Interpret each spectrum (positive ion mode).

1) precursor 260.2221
70.0655 [7] [C4H8N+ loss of C10H22O3]
71.0495 [5] [C4H7O+ loss of C10H23NO2]
79.0545 [3] [C6H7+ loss of C8H23NO3]
81.0701 [13] [C6H9+ loss of C8H21NO3]
83.0858 [12] [C6H11+ loss of C8H19NO3]
84.0810 [10] [C5H10N+ loss of C9H20O3]
86.0603 [15] [C4H8NO+ loss of C10H22O2]
86.0966 [30] [C5H12N+ loss of C9H18O3]
87.0444 [4] [C4H7O2+ loss of C10H23NO]
87.0999 [12]
93.0701 [4] [C7H9+ loss of C7H21NO3]
95.0857 [14] [C7H11+ loss of C7H19NO3]
97.1014 [10] [C7H13+ loss of C7H17NO3]
104.0707 [5] [C4H10NO2+ loss of C10H20O]
109.1013 [9] [C8H13+ loss of C6H17NO3]
116.0707 [6] [C5H10NO2+ loss of C9H20O]
123.1168 [3] [C9H15+ loss of C5H15NO3]
129.1026 [4]
130.0867 [4] [C6H12NO2+ loss of C8H18O]
136.0858 [4]
146.1178 [7] [C7H16NO2+ loss of C7H14O]
147.1208 [5]
198.2219 [32] [C13H28N+ loss of CH2O3]
200.2010 [4] [C12H26NO+ loss of C2H4O2]
224.2014 [30] [C14H26NO+ loss of 2 H2O]
242.1732 [4]
242.2117 [14] [C14H28NO2+ loss of H2O]
260.2224 [100] [precursor]
Assignment: Tentative composition C14H30NO3+. (p = 0.88). Eluted at 8.4 min.

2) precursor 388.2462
70.0655 [11] [C4H8N+]
84.0446 [14] [C4H6NO+]
84.0810 [6] [C5H10N+]
85.0888 [6]
86.0966 [94] [C5H12N+]
88.0759 [16] [C4H10NO+]
102.0551 [10] [C4H8NO2+]
129.0660 [6] [C5H9N2O2+]
138.1278 [4] [C9H16N+]
146.1178 [44] [C7H16NO2+]
156.1387 [100] [C9H18NO+]
170.1176 [4] [C9H16NO2+]
188.1112 [4]
197.1287 [19] [C10H17N2O2+ loss of C8H17NO4]
215.1396 [37] [C10H19N2O3+ loss of C8H15NO3]
225.1238 [5] [C11H17N2O3+ loss of C7H17NO3]
243.1342 [13] [C11H19N2O4+ loss of C7H15NO2]
Assignment: Ion C18H34N3O6+, likely [M+H]+ of C18H33N3O6; structure open. Class: Polypeptides. (p = 0.94). Eluted at 8.4 min.

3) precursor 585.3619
84.0446 [5] [C4H6NO+]
84.0810 [71] [C5H10N+]
85.0888 [6]
86.0966 [28] [C5H12N+]
100.0394 [77] [C4H6NO2+]
102.0915 [36] [C5H12NO+]
112.0394 [9] [C5H6NO2+]
137.1076 [5] [C8H13N2+]
138.0915 [7] [C8H12NO+]
140.1072 [4] [C8H14NO+]
154.0864 [8] [C8H12NO2+]
165.1027 [12] [C9H13N2O+]
166.0864 [6] [C9H12NO2+]
167.1183 [10] [C9H15N2O+]
168.1021 [89] [C9H14NO2+]
183.1131 [23] [C9H15N2O2+]
184.0970 [4] [C9H14NO3+]
185.1287 [21] [C9H17N2O2+]
186.1124 [5] [C9H16NO3+]
201.1235 [35] [C9H17N2O3+]
267.1340 [38] [C13H19N2O4+]
283.1285 [4] [C13H19N2O5+]
285.1445 [9] [C13H21N2O5+]
367.2341 [5]
385.2452 [59] [C18H33N4O5+]
585.3618 [100] [precursor]
Assignment: Ion C27H49N6O8+, likely [M+H]+ of C27H48N6O8; structure open. Class: Macrolactams. (p = 0.99). Eluted at 8.4 min.
Candidates for C27H48N6O8 [M+H]+, with the chance of each: dehydroxynocardamine, O=C1CCC(O)=NCCCCCN=C(O)CCC(O)=NCCCCCN(O)C(=O)CCC(O)=NCCCCCN1O (0.30); O=C1CCC(=O)NCCCCCN(O)C(=O)CCC(=O)NCCCCCNC(=O)CCC(=O)N(O)CCCCCN1 (in silico) (0.09); other (0.61)

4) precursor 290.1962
70.0655 [31] [C4H8N+]
71.0495 [35]
81.0701 [5] [C6H9+]
88.0759 [13] [C4H10NO+]
93.0701 [9] [C7H9+ loss of C7H19NO5]
95.0856 [6] [C7H11+ loss of C7H17NO5]
116.0707 [6] [C5H10NO2+ loss of C9H18O3]
117.0548 [10]
121.1013 [7] [C9H13+ loss of C5H15NO5]
134.0813 [100] [C5H12NO3+ loss of C9H16O2]
139.1120 [5] [C9H15O+ loss of C5H13NO4]
226.1804 [10] [C13H24NO2+ loss of CH2O2 + H2O]
272.1858 [20] [C14H26NO4+ loss of H2O]
290.1963 [42] [precursor]
Assignment: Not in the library, but it fragments like 3-hydroxynonanoyl proline (CCCCCCC(O)CC(=O)N1CCCC1C(=O)O) offset by +18.0106 = +H2O. Ion formula C14H28NO5+. The scaffold is a hypothesis. Eluted at 8.4 min.

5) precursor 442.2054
138.0530 [2] [C5H9NNaO2+]
203.0527 [7] [C6H12NaO6+]
262.1414 [49] [C13H21NNaO3+ loss of C6H12O6]
280.1520 [11] [C13H23NNaO4+ loss of C6H10O5]
345.1530 [4] [C14H26NaO8+ loss of C5H7NO]
442.2054 [100] [precursor]
Assignment: Ion C19H33NNaO9+, likely [M+Na]+ of C19H33NO9; structure open. (p = 0.99). Eluted at 8.4 min.

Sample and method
Source: Solanum lycopersicum
Instrument: Q Exactive
Sample: extract: methanol-water (1:1); material: Endocarp; method: Scherzo column, positive ESI, Q Exactive
Project: Tomato Endophyte Positive Mode
